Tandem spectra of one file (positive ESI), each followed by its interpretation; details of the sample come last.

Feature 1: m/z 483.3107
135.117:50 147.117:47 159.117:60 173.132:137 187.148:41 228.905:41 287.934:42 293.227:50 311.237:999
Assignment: Composition C30H43O5+; not identified further. tR 14.1 min.
Annotated peaks: m/z 135.117 C10H15+; m/z 147.117 C11H15+; m/z 159.117 C12H15+; m/z 173.132 C13H17+; m/z 187.148 C14H19+; m/z 311.237 C22H31O+ (loss of C8H12O4)

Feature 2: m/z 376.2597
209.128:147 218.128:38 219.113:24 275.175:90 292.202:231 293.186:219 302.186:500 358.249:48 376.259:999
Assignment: Composition C21H34N3O3+; not identified further. tR 14.2 min.
Annotated peaks: m/z 209.128 C11H17N2O2+ (loss of C10H17NO); m/z 218.128 C12H16N3O+ (loss of C9H18O2); m/z 219.113 C12H15N2O2+ (loss of C9H19NO); m/z 275.175 C16H23N2O2+ (loss of C5H11NO); m/z 292.202 C16H26N3O2+ (loss of C5H8O); m/z 293.186 C16H25N2O3+ (loss of C5H9N); m/z 302.186 C17H24N3O2+ (loss of C4H10O); m/z 358.249 C21H32N3O2+ (loss of H2O); m/z 376.259 precursor

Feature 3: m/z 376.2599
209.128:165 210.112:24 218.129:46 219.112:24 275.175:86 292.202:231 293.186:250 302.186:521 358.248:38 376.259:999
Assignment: Composition C21H34N3O3+; not identified further. tR 14.3 min.
Annotated peaks: m/z 209.128 C11H17N2O2+ (loss of C10H17NO); m/z 210.112 C11H16NO3+ (loss of C10H18N2); m/z 218.129 C12H16N3O+ (loss of C9H18O2); m/z 219.112 C12H15N2O2+ (loss of C9H19NO); m/z 275.175 C16H23N2O2+ (loss of C5H11NO); m/z 292.202 C16H26N3O2+ (loss of C5H8O); m/z 293.186 C16H25N2O3+ (loss of C5H9N); m/z 302.186 C17H24N3O2+ (loss of C4H10O); m/z 358.248 C21H32N3O2+ (loss of H2O); m/z 376.259 precursor

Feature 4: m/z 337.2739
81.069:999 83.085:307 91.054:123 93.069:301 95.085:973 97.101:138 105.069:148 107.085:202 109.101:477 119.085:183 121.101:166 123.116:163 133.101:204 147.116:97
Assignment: Composition C21H37O3+; not identified further. tR 14.4 min.
Annotated peaks: m/z 81.069 C6H9+; m/z 83.085 C6H11+; m/z 91.054 C7H7+; m/z 93.069 C7H9+; m/z 95.085 C7H11+; m/z 97.101 C7H13+; m/z 105.069 C8H9+; m/z 107.085 C8H11+; m/z 109.101 C8H13+; m/z 119.085 C9H11+; m/z 121.101 C9H13+; m/z 123.116 C9H15+; m/z 133.101 C10H13+; m/z 147.116 C11H15+ (loss of C10H22O3)

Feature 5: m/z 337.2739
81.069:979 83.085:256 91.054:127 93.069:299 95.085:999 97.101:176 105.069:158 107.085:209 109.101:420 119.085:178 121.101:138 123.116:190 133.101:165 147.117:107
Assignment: Composition C21H37O3+; not identified further. tR 14.4 min.
Annotated peaks: m/z 81.069 C6H9+; m/z 83.085 C6H11+; m/z 91.054 C7H7+; m/z 93.069 C7H9+; m/z 95.085 C7H11+; m/z 97.101 C7H13+; m/z 105.069 C8H9+; m/z 107.085 C8H11+; m/z 109.101 C8H13+; m/z 119.085 C9H11+; m/z 121.101 C9H13+; m/z 123.116 C9H15+; m/z 133.101 C10H13+; m/z 147.117 C11H15+ (loss of C10H22O3)

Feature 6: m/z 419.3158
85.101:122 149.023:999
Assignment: Ion C26H43O4+, likely [M+H]+ of C26H42O4; structure open. tR 14.6 min.
Possible structures for C26H42O4 [M+H]+ (probability): Diisononyl phthalate, CC(C)CCCCCCOC(=O)c1ccccc1C(=O)OCCCCCCC(C)C, p=0.30; Octyl decyl phthalate, CCCCCCCCCCOC(=O)c1ccccc1C(=O)OCCCCCCCC, p=0.05; Dinonyl phthalate, CCCCCCCCCOC(=O)c1ccccc1C(=O)OCCCCCCCCC, p=0.04; something else, p=0.61
Annotated peaks: m/z 85.101 C6H13+; m/z 149.023 C8H5O3+

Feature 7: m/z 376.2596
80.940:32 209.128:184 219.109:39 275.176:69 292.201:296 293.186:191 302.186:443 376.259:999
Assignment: Composition C21H34N3O3+; not identified further. tR 14.8 min.
Annotated peaks: m/z 209.128 C11H17N2O2+ (loss of C10H17NO); m/z 275.176 C16H23N2O2+ (loss of C5H11NO); m/z 292.201 C16H26N3O2+ (loss of C5H8O); m/z 293.186 C16H25N2O3+ (loss of C5H9N); m/z 302.186 C17H24N3O2+ (loss of C4H10O); m/z 376.259 precursor

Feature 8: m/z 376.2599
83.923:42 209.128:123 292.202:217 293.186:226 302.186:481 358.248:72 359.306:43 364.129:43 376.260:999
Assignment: Composition C21H34N3O3+; not identified further. tR 14.9 min.
Annotated peaks: m/z 209.128 C11H17N2O2+ (loss of C10H17NO); m/z 293.186 C16H25N2O3+ (loss of C5H9N); m/z 302.186 C17H24N3O2+ (loss of C4H10O); m/z 358.248 C21H32N3O2+ (loss of H2O); m/z 376.260 precursor

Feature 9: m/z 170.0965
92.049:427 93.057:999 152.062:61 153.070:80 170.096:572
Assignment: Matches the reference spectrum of Diphenylamine. Formula C12H11N, ion [M+H]+, structure c1ccc(Nc2ccccc2)cc1. Stereochemistry is not determined. tR 15.0 min.
Annotated peaks: m/z 92.049 C6H6N+ (*Nc1ccccc1); m/z 93.057 C6H7N+•; m/z 153.070 C12H9+ (loss of NH3); m/z 170.096 precursor

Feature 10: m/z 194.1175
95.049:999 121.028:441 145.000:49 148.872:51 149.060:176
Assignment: Composition C11H16NO2+; not identified further. tR 15.1 min.
Annotated peaks: m/z 95.049 C6H7O+ (loss of C5H9NO); m/z 121.028 C7H5O2+ (loss of C4H11N); m/z 149.060 C9H9O2+ (loss of C2H7N)

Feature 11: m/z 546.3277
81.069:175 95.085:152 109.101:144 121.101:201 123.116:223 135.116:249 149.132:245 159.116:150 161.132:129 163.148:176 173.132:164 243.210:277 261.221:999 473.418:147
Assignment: Ion C27H48NO10+, likely [M+NH4]+ of C27H44O10; structure open. tR 15.2 min.
Annotated peaks: m/z 81.069 C6H9+; m/z 95.085 C7H11+; m/z 109.101 C8H13+; m/z 121.101 C9H13+; m/z 123.116 C9H15+; m/z 135.116 C10H15+; m/z 149.132 C11H17+; m/z 159.116 C12H15+; m/z 161.132 C12H17+; m/z 163.148 C12H19+; m/z 173.132 C13H17+; m/z 243.210 C18H27+; m/z 261.221 C18H29O+

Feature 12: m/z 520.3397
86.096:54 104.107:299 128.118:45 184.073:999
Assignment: Fragments are those of a lysophosphatidylcholine. Mass fits LPC 18:2, C26H50NO7P, as [M+H]+. The chain is known only by its carbons and double bonds. tR 15.3 min.
Annotated peaks: m/z 86.096 C5H12N+; m/z 104.107 C5H14NO+; m/z 184.073 C5H15NO4P+

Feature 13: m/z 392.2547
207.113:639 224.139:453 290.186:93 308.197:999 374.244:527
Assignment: Ion C21H34N3O4+, likely [M+H]+ of C21H33N3O4; structure open. tR 15.3 min.
Possible structures for C21H33N3O4 [M+H]+ (probability): CC(C)(C)C(=O)Nc1cc(NC(=O)C(C)(C)C)c(O)c(NC(=O)C(C)(C)C)c1 (in silico), p=0.04; CC(C)CC(=O)Nc1cc(NC(=O)CC(C)C)c(O)c(NC(=O)CC(C)C)c1 (in silico), p=0.04; CCCCC(=O)Nc1cc(NC(=O)CCCC)c(O)c(NC(=O)CCCC)c1 (in silico), p=0.03; something else, p=0.89
Annotated peaks: m/z 207.113 C11H15N2O2+ (loss of C10H19NO2); m/z 224.139 C11H18N3O2+ (loss of C10H16O2); m/z 308.197 C18H28O4+•

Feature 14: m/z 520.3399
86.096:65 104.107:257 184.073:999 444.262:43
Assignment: Level 3: LPC 18:2 | C26H50NO7P | [M+H]+. tR 15.4 min.
Annotated peaks: m/z 86.096 C5H12N+; m/z 104.107 C5H14NO+; m/z 184.073 C5H15NO4P+

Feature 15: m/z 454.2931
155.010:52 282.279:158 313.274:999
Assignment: [M+H]+ of LPE 16:0, C21H44NO7P (rule-based lipid annotation). tR 15.6 min.
Annotated peaks: m/z 155.010 C3H8O5P+; m/z 282.279 C18H36NO+ (loss of C3H9O6P); m/z 313.274 C19H37O3+ (loss of C2H8NO4P)

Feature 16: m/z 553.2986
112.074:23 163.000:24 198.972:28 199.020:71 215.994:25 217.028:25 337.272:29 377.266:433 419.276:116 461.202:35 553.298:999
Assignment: Ion C27H46NaO10+, likely [M+Na]+ of C27H46O10; structure open. tR 15.6 min.
Possible structures for C27H46O10 [M+Na]+ (probability): CCCCCC=CCC=CCCCCCCCC(=O)OCC(O)COC1OC(C(=O)O)C(O)C(O)C1O, p=0.20; something else, p=0.80
Annotated peaks: m/z 163.000 C6H4NaO4+; m/z 198.972 C3H3O10+; m/z 199.020 C6H8NaO6+; m/z 337.272 C21H37O3+; m/z 377.266 C21H38NaO4+ (loss of C6H8O6); m/z 419.276 C23H40NaO5+ (loss of C4H6O5); m/z 553.298 precursor

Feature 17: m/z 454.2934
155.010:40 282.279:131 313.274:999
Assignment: Lipid: LPE 16:0 (C21H44NO7P, [M+H]+). Branching and the place of the chain on the backbone are not determined. tR 15.7 min.
Annotated peaks: m/z 155.010 C3H8O5P+; m/z 282.279 C18H36NO+ (loss of C3H9O6P); m/z 313.274 C19H37O3+ (loss of C2H8NO4P)

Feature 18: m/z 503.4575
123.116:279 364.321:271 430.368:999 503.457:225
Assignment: C32H59N2O2+ fits the precursor and fragments; [M+H]+ of C32H58N2O2. Structure not assigned. tR 15.8 min.
Annotated peaks: m/z 123.116 C9H15+; m/z 364.321 C23H42NO2+ (loss of C9H17N); m/z 430.368 C28H48NO2+ (loss of C4H11N); m/z 503.457 precursor

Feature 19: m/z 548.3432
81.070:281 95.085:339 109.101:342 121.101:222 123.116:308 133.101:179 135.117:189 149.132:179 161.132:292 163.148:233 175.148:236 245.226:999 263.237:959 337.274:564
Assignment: Ion C27H50NO10+, likely [M+NH4]+ of C27H46O10; structure open. tR 15.9 min.
Annotated peaks: m/z 81.070 C6H9+; m/z 95.085 C7H11+; m/z 109.101 C8H13+; m/z 121.101 C9H13+; m/z 123.116 C9H15+; m/z 133.101 C10H13+; m/z 135.117 C10H15+; m/z 149.132 C11H17+; m/z 161.132 C12H17+; m/z 163.148 C12H19+; m/z 175.148 C13H19+; m/z 245.226 C18H29+

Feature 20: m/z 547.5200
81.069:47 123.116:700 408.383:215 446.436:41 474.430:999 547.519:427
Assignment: Composition C35H67N2O2+; not identified further. tR 16.3 min.
Annotated peaks: m/z 81.069 C6H9+; m/z 123.116 C9H15+; m/z 408.383 C26H50NO2+ (loss of C9H17N); m/z 446.436 C30H56NO+ (loss of C5H11NO); m/z 474.430 C31H56NO2+ (loss of C4H11N); m/z 547.519 precursor

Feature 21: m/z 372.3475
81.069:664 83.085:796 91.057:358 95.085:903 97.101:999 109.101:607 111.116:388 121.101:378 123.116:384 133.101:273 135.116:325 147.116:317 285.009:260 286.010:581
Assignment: Composition C22H46NO3+; not identified further. tR 16.3 min.
Annotated peaks: m/z 81.069 C6H9+; m/z 83.085 C6H11+; m/z 95.085 C7H11+; m/z 97.101 C7H13+; m/z 109.101 C8H13+; m/z 111.116 C8H15+; m/z 121.101 C9H13+; m/z 123.116 C9H15+; m/z 133.101 C10H13+; m/z 135.116 C10H15+; m/z 147.116 C11H15+

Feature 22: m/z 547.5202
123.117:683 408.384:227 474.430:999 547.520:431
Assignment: Ion C35H67N2O2+, likely [M+H]+ of C35H66N2O2; structure open. tR 16.4 min.
Possible structures for C35H66N2O2 [M+H]+ (probability): CCCCCCCCCCCCCCCCCCCCCCC1CC(=O)N(C2CC(C)(C)NC(C)(C)C2)C1=O (in silico), p=0.18; CCCCCCCCCCCCCCCCC(C)C(C)CC1C(=O)N(C2CC(C)(C)NC(C)(C)C2)C(=O)C1C, p=0.05; CCCCCCCCCCCCCCCCCCC(C)CC1C(=O)N(C2CC(C)(C)NC(C)(C)C2)C(=O)C1C, p=0.04; something else, p=0.73
Annotated peaks: m/z 123.117 C9H15+; m/z 474.430 C31H56NO2+ (loss of C4H11N); m/z 547.520 precursor

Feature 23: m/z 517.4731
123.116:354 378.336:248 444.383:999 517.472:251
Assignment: Best formula C33H60N2O2 as [M+H]+; not identified further. tR 16.4 min.
Annotated peaks: m/z 123.116 C9H15+; m/z 378.336 C24H44NO2+ (loss of C9H17N); m/z 444.383 C29H50NO2+ (loss of C4H11N); m/z 517.472 precursor

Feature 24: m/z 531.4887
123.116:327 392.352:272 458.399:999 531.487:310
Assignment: Formula only (level 4): C34H62N2O2, [M+H]+. tR 16.4 min.
Annotated peaks: m/z 123.116 C9H15+; m/z 392.352 C25H46NO2+ (loss of C9H17N); m/z 458.399 C30H52NO2+ (loss of C4H11N); m/z 531.487 precursor

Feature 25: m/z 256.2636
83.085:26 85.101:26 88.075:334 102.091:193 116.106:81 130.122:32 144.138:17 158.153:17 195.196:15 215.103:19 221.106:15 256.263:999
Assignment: C16H33NO, [M+H]+: Palmitamide or an isomer (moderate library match). CCCCCCCCCCCCCCCC(N)=O Chain isomers are possible. tR 16.4 min.
Annotated peaks: m/z 83.085 C6H11+ (loss of C10H23NO); m/z 85.101 C6H13+ (loss of C10H21NO); m/z 88.075 C4H10NO+ (loss of C12H24); m/z 102.091 C5H12NO+ (loss of C11H22); m/z 116.106 C6H14NO+ (loss of C10H20); m/z 130.122 C7H16NO+ (loss of C9H18); m/z 144.138 C8H18NO+ (loss of C8H16); m/z 158.153 C9H20NO+ (loss of C7H14); m/z 256.263 precursor

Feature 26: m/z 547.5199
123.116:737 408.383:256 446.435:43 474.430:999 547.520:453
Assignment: Composition C35H67N2O2+; not identified further. tR 16.4 min.
Annotated peaks: m/z 123.116 C9H15+; m/z 408.383 C26H50NO2+ (loss of C9H17N); m/z 446.435 C30H56NO+ (loss of C5H11NO); m/z 474.430 C31H56NO2+ (loss of C4H11N); m/z 547.520 precursor

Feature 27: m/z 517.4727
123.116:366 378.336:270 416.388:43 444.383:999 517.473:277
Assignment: Best formula C33H60N2O2 as [M+H]+; not identified further. tR 16.5 min.
Annotated peaks: m/z 123.116 C9H15+; m/z 378.336 C24H44NO2+ (loss of C9H17N); m/z 416.388 C28H50NO+ (loss of C5H11NO); m/z 444.383 C29H50NO2+ (loss of C4H11N); m/z 517.473 precursor

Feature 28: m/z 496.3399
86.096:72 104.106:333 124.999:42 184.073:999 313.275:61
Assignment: [M+H]+ of LPC 16:0, C24H50NO7P (rule-based lipid annotation). tR 16.5 min.
Annotated peaks: m/z 86.096 C5H12N+; m/z 104.106 C5H14NO+; m/z 124.999 C2H6O4P+; m/z 184.073 C5H15NO4P+

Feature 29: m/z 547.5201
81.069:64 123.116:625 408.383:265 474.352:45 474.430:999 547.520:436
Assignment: Composition C35H67N2O2+; not identified further. tR 16.5 min.
Annotated peaks: m/z 81.069 C6H9+; m/z 123.116 C9H15+; m/z 408.383 C26H50NO2+ (loss of C9H17N); m/z 474.430 C31H56NO2+ (loss of C4H11N); m/z 547.520 precursor

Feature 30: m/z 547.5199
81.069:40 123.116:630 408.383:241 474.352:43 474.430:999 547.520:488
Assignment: Composition C35H67N2O2+; not identified further. tR 16.6 min.
Annotated peaks: m/z 81.069 C6H9+; m/z 123.116 C9H15+; m/z 408.383 C26H50NO2+ (loss of C9H17N); m/z 474.430 C31H56NO2+ (loss of C4H11N); m/z 547.520 precursor

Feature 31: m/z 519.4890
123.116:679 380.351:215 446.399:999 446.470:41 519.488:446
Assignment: Ion formula probably C33H63N2O2+. tR 16.6 min.
Annotated peaks: m/z 123.116 C9H15+; m/z 380.351 C24H46NO2+ (loss of C9H17N); m/z 446.399 C29H52NO2+ (loss of C4H11N); m/z 446.470 C31H60N+ (loss of C2H3NO2); m/z 519.488 precursor

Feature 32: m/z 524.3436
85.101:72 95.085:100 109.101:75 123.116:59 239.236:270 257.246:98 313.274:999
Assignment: Ion C25H50NO10+, likely [M+NH4]+ of C25H46O10; structure open. Class: Fatty Acyls. tR 16.7 min.
Possible structures for C25H46O10 [M+NH4]+ (probability): CCCCCCCCCCCCCCCC(=O)OCC(O)COC1OC(C(=O)O)C(O)C(O)C1O (in silico), p=0.15; CCCCCCCCCCCCCCCC(=O)OCC(CO)OC1OC(C(=O)O)C(O)C(O)C1O (in silico), p=0.05; something else, p=0.80
Annotated peaks: m/z 85.101 C6H13+; m/z 95.085 C7H11+; m/z 109.101 C8H13+; m/z 123.116 C9H15+; m/z 239.236 C16H31O+; m/z 257.246 C16H33O2+; m/z 313.274 C19H37O3+

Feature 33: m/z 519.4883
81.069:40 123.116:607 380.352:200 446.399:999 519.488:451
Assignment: Ion formula probably C33H63N2O2+. tR 16.8 min.
Annotated peaks: m/z 81.069 C6H9+; m/z 123.116 C9H15+; m/z 380.352 C24H46NO2+ (loss of C9H17N); m/z 446.399 C29H52NO2+ (loss of C4H11N); m/z 519.488 precursor

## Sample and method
Organism: Sorghum bicolor
MS platform: Orbitrap Fusion
Sample metadata: method: HSS T3 reversed-phase LC, positive ESI, Orbitrap Fusion; material: root; strain: accession PI29
Project: Sorghum Root Metabolomics
Tags: Sorghum, root, plant
